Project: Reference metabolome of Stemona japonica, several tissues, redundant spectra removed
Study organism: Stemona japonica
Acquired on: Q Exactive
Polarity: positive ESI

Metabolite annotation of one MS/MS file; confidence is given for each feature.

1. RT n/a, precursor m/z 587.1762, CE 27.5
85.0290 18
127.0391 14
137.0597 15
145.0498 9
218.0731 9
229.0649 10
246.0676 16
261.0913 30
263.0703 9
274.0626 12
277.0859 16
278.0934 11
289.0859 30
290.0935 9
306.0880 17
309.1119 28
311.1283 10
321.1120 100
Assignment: Ion C29H31O13+, likely [M+H]+ of C29H30O13; structure open.
Peak assignments: m/z 321.1120 C20H17O4+; m/z 311.1283 C19H19O4+; m/z 309.1119 C19H17O4+; m/z 306.0880 C19H14O4+•; m/z 289.0859 C19H13O3+; m/z 278.0934 C18H14O3+•; m/z 277.0859 C18H13O3+; m/z 274.0626 C18H10O3+•; m/z 263.0703 C17H11O3+; m/z 261.0913 C18H13O2+; m/z 246.0676 C17H10O2+•; m/z 229.0649 C17H9O+; m/z 145.0498 C6H9O4+; m/z 137.0597 C8H9O2+; m/z 127.0391 C6H7O3+; m/z 85.0290 C4H5O2+

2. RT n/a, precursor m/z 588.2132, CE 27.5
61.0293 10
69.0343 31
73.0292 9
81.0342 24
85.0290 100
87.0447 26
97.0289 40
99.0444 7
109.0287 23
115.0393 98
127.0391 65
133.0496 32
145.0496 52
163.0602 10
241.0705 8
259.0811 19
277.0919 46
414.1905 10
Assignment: Ion C22H38NO17+, likely [M+NH4]+ of C22H34O17; structure open. Likely class: Saccharolipids.
Peak assignments: m/z 277.0919 C11H17O8+; m/z 259.0811 C11H15O7+; m/z 241.0705 C11H13O6+; m/z 163.0602 C6H11O5+; m/z 145.0496 C6H9O4+; m/z 133.0496 C5H9O4+; m/z 127.0391 C6H7O3+; m/z 115.0393 C5H7O3+; m/z 109.0287 C6H5O2+; m/z 99.0444 C5H7O2+; m/z 97.0289 C5H5O2+; m/z 87.0447 C4H7O2+; m/z 85.0290 C4H5O2+; m/z 81.0342 C5H5O+; m/z 73.0292 C3H5O2+; m/z 69.0343 C4H5O+; m/z 61.0293 C2H5O2+

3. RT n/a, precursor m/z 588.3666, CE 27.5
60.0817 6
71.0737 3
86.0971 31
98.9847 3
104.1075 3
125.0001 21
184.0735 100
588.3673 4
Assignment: [M+H]+ of PC 22:3, C30H54NO8P.
Peak assignments: m/z 588.3673 C30H55NO8P+ precursor; m/z 184.0735 C5H15NO4P+; m/z 125.0001 C2H6O4P+; m/z 86.0971 C5H12N+; m/z 60.0817 C3H10N+

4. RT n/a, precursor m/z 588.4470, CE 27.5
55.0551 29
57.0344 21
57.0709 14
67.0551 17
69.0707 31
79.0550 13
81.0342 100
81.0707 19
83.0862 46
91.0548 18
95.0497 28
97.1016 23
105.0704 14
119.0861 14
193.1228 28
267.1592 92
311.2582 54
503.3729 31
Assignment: Ion C32H62NO8+, likely [M+NH4]+ of C32H58O8; structure open.
Peak assignments: m/z 503.3729 C31H51O5+ (CH11NO3 lost); m/z 311.2582 C19H35O3+; m/z 267.1592 C15H23O4+; m/z 193.1228 C12H17O2+; m/z 119.0861 C9H11+; m/z 105.0704 C8H9+; m/z 97.1016 C7H13+; m/z 95.0497 C6H7O+; m/z 91.0548 C7H7+; m/z 83.0862 C6H11+; m/z 81.0707 C6H9+; m/z 81.0342 C5H5O+; m/z 79.0550 C6H7+; m/z 69.0707 C5H9+; m/z 67.0551 C5H7+; m/z 57.0709 C4H9+; m/z 57.0344 C3H5O+; m/z 55.0551 C4H7+

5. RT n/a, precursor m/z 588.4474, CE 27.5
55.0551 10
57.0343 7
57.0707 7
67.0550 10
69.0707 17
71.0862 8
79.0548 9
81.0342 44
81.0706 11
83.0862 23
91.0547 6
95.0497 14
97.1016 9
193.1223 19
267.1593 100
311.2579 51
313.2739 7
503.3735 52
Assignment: Ion C32H62NO8+, likely [M+NH4]+ of C32H58O8; structure open.
Peak assignments: m/z 503.3735 C31H51O5+ (CH11NO3 lost); m/z 313.2739 C19H37O3+; m/z 311.2579 C19H35O3+; m/z 267.1593 C15H23O4+; m/z 193.1223 C12H17O2+; m/z 97.1016 C7H13+; m/z 95.0497 C6H7O+; m/z 91.0547 C7H7+; m/z 83.0862 C6H11+; m/z 81.0706 C6H9+; m/z 81.0342 C5H5O+; m/z 79.0548 C6H7+; m/z 71.0862 C5H11+; m/z 69.0707 C5H9+; m/z 67.0550 C5H7+; m/z 57.0707 C4H9+; m/z 57.0343 C3H5O+; m/z 55.0551 C4H7+

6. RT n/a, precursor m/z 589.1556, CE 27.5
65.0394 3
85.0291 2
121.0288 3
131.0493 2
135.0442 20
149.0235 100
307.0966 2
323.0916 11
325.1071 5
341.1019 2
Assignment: C28H29O14+ fits the precursor and fragments; [M+H]+ of C28H28O14. Structure not assigned.
Peak assignments: m/z 325.1071 C19H17O5+; m/z 323.0916 C19H15O5+; m/z 149.0235 C8H5O3+; m/z 135.0442 C8H7O2+

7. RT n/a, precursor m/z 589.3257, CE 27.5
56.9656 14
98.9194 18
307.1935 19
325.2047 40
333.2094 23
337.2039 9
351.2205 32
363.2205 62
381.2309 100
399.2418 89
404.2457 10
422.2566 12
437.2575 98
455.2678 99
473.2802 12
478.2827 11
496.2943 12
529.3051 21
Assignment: Not annotated.

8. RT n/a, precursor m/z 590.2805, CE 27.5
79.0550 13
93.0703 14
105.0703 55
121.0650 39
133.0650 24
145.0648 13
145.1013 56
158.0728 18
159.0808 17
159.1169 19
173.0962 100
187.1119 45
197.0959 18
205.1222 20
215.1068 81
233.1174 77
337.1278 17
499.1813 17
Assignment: Ion C27H44NO13+, likely [M+NH4]+ of C27H40O13; structure open.
Peak assignments: m/z 337.1278 C17H21O7+; m/z 233.1174 C14H17O3+; m/z 215.1068 C14H15O2+; m/z 205.1222 C13H17O2+; m/z 197.0959 C14H13O+; m/z 187.1119 C13H15O+; m/z 173.0962 C12H13O+; m/z 159.1169 C12H15+; m/z 159.0808 C11H11O+; m/z 158.0728 C11H10O+•; m/z 145.1013 C11H13+; m/z 145.0648 C10H9O+; m/z 133.0650 C9H9O+; m/z 121.0650 C8H9O+; m/z 105.0703 C8H9+; m/z 93.0703 C7H9+; m/z 79.0550 C6H7+

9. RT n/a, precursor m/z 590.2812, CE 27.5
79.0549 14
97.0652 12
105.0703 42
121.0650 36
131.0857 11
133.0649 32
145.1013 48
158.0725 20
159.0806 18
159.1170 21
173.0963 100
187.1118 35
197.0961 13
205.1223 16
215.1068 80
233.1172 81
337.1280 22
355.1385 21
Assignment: Ion C27H44NO13+, likely [M+NH4]+ of C27H40O13; structure open.
Peak assignments: m/z 355.1385 C17H23O8+; m/z 337.1280 C17H21O7+; m/z 233.1172 C14H17O3+; m/z 215.1068 C14H15O2+; m/z 205.1223 C13H17O2+; m/z 197.0961 C14H13O+; m/z 187.1118 C13H15O+; m/z 173.0963 C12H13O+; m/z 159.1170 C12H15+; m/z 159.0806 C11H11O+; m/z 158.0725 C11H10O+•; m/z 145.1013 C11H13+; m/z 133.0649 C9H9O+; m/z 131.0857 C10H11+; m/z 121.0650 C8H9O+; m/z 105.0703 C8H9+; m/z 97.0652 C6H9O+; m/z 79.0549 C6H7+

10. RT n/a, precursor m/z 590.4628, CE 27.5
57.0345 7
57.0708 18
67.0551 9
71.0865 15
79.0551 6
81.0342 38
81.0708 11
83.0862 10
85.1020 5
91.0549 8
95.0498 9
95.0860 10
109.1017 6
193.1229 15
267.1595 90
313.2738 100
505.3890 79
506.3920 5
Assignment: Ion C32H64NO8+, likely [M+NH4]+ of C32H60O8; structure open.
Peak assignments: m/z 505.3890 C31H53O5+ (CH11NO3 lost); m/z 313.2738 C19H37O3+; m/z 267.1595 C15H23O4+; m/z 193.1229 C12H17O2+; m/z 109.1017 C8H13+; m/z 95.0860 C7H11+; m/z 95.0498 C6H7O+; m/z 91.0549 C7H7+; m/z 85.1020 C6H13+; m/z 83.0862 C6H11+; m/z 81.0708 C6H9+; m/z 81.0342 C5H5O+; m/z 79.0551 C6H7+; m/z 71.0865 C5H11+; m/z 67.0551 C5H7+; m/z 57.0708 C4H9+

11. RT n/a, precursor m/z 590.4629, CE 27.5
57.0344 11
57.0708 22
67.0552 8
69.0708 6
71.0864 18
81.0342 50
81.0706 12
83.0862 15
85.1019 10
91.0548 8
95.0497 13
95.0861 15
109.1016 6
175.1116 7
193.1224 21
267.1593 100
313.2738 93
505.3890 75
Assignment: Ion C32H64NO8+, likely [M+NH4]+ of C32H60O8; structure open.
Peak assignments: m/z 505.3890 C31H53O5+ (CH11NO3 lost); m/z 313.2738 C19H37O3+; m/z 267.1593 C15H23O4+; m/z 193.1224 C12H17O2+; m/z 175.1116 C12H15O+; m/z 109.1016 C8H13+; m/z 95.0861 C7H11+; m/z 95.0497 C6H7O+; m/z 91.0548 C7H7+; m/z 85.1019 C6H13+; m/z 83.0862 C6H11+; m/z 81.0706 C6H9+; m/z 81.0342 C5H5O+; m/z 71.0864 C5H11+; m/z 69.0708 C5H9+; m/z 67.0552 C5H7+; m/z 57.0708 C4H9+; m/z 57.0344 C3H5O+

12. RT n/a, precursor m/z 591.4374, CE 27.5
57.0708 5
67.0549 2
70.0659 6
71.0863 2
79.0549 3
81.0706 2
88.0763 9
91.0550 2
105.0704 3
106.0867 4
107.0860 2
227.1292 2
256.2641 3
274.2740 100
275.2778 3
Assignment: No confident match or formula.

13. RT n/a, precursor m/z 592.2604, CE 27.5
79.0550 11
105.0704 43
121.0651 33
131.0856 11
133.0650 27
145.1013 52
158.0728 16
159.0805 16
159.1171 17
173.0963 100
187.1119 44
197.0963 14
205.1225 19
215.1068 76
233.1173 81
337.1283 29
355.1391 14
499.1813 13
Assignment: Composition C26H42NO14+; not identified further.
Peak assignments: m/z 499.1813 C23H31O12+ (C3H11NO2 lost); m/z 355.1391 C17H23O8+; m/z 337.1283 C17H21O7+; m/z 233.1173 C14H17O3+; m/z 215.1068 C14H15O2+; m/z 205.1225 C13H17O2+; m/z 197.0963 C14H13O+; m/z 187.1119 C13H15O+; m/z 173.0963 C12H13O+; m/z 159.1171 C12H15+; m/z 159.0805 C11H11O+; m/z 158.0728 C11H10O+•; m/z 145.1013 C11H13+; m/z 133.0650 C9H9O+; m/z 131.0856 C10H11+; m/z 121.0651 C8H9O+; m/z 105.0704 C8H9+; m/z 79.0550 C6H7+

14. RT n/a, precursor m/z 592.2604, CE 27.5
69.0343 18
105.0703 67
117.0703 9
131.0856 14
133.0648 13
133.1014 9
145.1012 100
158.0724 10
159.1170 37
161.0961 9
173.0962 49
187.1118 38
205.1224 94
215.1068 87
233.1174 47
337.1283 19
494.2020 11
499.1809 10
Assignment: Composition C26H42NO14+; not identified further.
Peak assignments: m/z 499.1809 C23H31O12+ (C3H11NO2 lost); m/z 494.2020 C24H32NO10+ (C2H10O4 lost); m/z 337.1283 C17H21O7+; m/z 233.1174 C14H17O3+; m/z 215.1068 C14H15O2+; m/z 205.1224 C13H17O2+; m/z 187.1118 C13H15O+; m/z 173.0962 C12H13O+; m/z 161.0961 C11H13O+; m/z 159.1170 C12H15+; m/z 145.1012 C11H13+; m/z 133.1014 C10H13+; m/z 133.0648 C9H9O+; m/z 131.0856 C10H11+; m/z 117.0703 C9H9+; m/z 105.0703 C8H9+; m/z 69.0343 C4H5O+

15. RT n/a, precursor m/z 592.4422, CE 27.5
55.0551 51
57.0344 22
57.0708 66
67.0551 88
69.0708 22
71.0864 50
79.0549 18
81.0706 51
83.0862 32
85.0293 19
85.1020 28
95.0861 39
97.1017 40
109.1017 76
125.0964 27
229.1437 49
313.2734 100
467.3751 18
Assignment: Ion C31H62NO9+, likely [M+NH4]+ of C31H58O9; structure open.
Peak assignments: m/z 313.2734 C19H37O3+; m/z 229.1437 C12H21O4+; m/z 125.0964 C8H13O+; m/z 109.1017 C8H13+; m/z 97.1017 C7H13+; m/z 95.0861 C7H11+; m/z 85.1020 C6H13+; m/z 85.0293 C4H5O2+; m/z 83.0862 C6H11+; m/z 81.0706 C6H9+; m/z 79.0549 C6H7+; m/z 71.0864 C5H11+; m/z 69.0708 C5H9+; m/z 67.0551 C5H7+; m/z 57.0708 C4H9+; m/z 57.0344 C3H5O+; m/z 55.0551 C4H7+

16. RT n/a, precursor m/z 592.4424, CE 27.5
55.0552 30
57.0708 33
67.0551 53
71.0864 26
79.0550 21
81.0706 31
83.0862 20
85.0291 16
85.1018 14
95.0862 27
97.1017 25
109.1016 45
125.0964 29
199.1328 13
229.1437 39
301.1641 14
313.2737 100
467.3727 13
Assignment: Ion C31H62NO9+, likely [M+NH4]+ of C31H58O9; structure open.
Peak assignments: m/z 467.3727 C28H51O5+; m/z 313.2737 C19H37O3+; m/z 301.1641 C15H25O6+; m/z 229.1437 C12H21O4+; m/z 199.1328 C11H19O3+; m/z 125.0964 C8H13O+; m/z 109.1016 C8H13+; m/z 97.1017 C7H13+; m/z 95.0862 C7H11+; m/z 85.1018 C6H13+; m/z 85.0291 C4H5O2+; m/z 83.0862 C6H11+; m/z 81.0706 C6H9+; m/z 79.0550 C6H7+; m/z 71.0864 C5H11+; m/z 67.0551 C5H7+; m/z 57.0708 C4H9+; m/z 55.0552 C4H7+

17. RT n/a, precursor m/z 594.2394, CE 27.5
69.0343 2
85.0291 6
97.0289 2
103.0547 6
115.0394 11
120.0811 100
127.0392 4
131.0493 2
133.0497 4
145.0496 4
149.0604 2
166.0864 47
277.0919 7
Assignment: The ion is best explained as C25H40NO15+.
Peak assignments: m/z 277.0919 C11H17O8+; m/z 166.0864 C9H12NO2+; m/z 133.0497 C5H9O4+; m/z 127.0392 C6H7O3+; m/z 115.0394 C5H7O3+; m/z 103.0547 C8H7+; m/z 85.0291 C4H5O2+

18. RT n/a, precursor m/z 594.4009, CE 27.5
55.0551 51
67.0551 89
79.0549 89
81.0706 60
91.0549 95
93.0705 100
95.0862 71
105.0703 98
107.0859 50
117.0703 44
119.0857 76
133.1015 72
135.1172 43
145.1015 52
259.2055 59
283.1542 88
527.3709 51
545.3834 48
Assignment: Ion C33H56NO8+, likely [M+NH4]+ of C33H52O8; structure open.
Peak assignments: m/z 283.1542 C15H23O5+; m/z 259.2055 C18H27O+; m/z 145.1015 C11H13+; m/z 135.1172 C10H15+; m/z 133.1015 C10H13+; m/z 119.0857 C9H11+; m/z 117.0703 C9H9+; m/z 107.0859 C8H11+; m/z 105.0703 C8H9+; m/z 95.0862 C7H11+; m/z 93.0705 C7H9+; m/z 91.0549 C7H7+; m/z 81.0706 C6H9+; m/z 79.0549 C6H7+; m/z 67.0551 C5H7+; m/z 55.0551 C4H7+

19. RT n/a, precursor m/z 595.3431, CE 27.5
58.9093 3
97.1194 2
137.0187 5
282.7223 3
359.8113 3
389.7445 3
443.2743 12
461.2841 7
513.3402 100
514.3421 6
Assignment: No confident match or formula.

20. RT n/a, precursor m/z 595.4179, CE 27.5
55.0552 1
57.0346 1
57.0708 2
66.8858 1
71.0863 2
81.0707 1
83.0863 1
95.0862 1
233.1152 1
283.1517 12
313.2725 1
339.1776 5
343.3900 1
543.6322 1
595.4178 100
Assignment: Ion C32H60NaO8+, likely [M+Na]+ of C32H60O8; structure open. Likely class: Glycerolipids.
Peak assignments: m/z 595.4178 C32H60NaO8+ precursor; m/z 339.1776 C16H28NaO6+; m/z 283.1517 C13H24NaO5+; m/z 233.1152 C12H18NaO3+; m/z 95.0862 C7H11+; m/z 83.0863 C6H11+; m/z 81.0707 C6H9+; m/z 71.0863 C5H11+; m/z 57.0708 C4H9+; m/z 55.0552 C4H7+
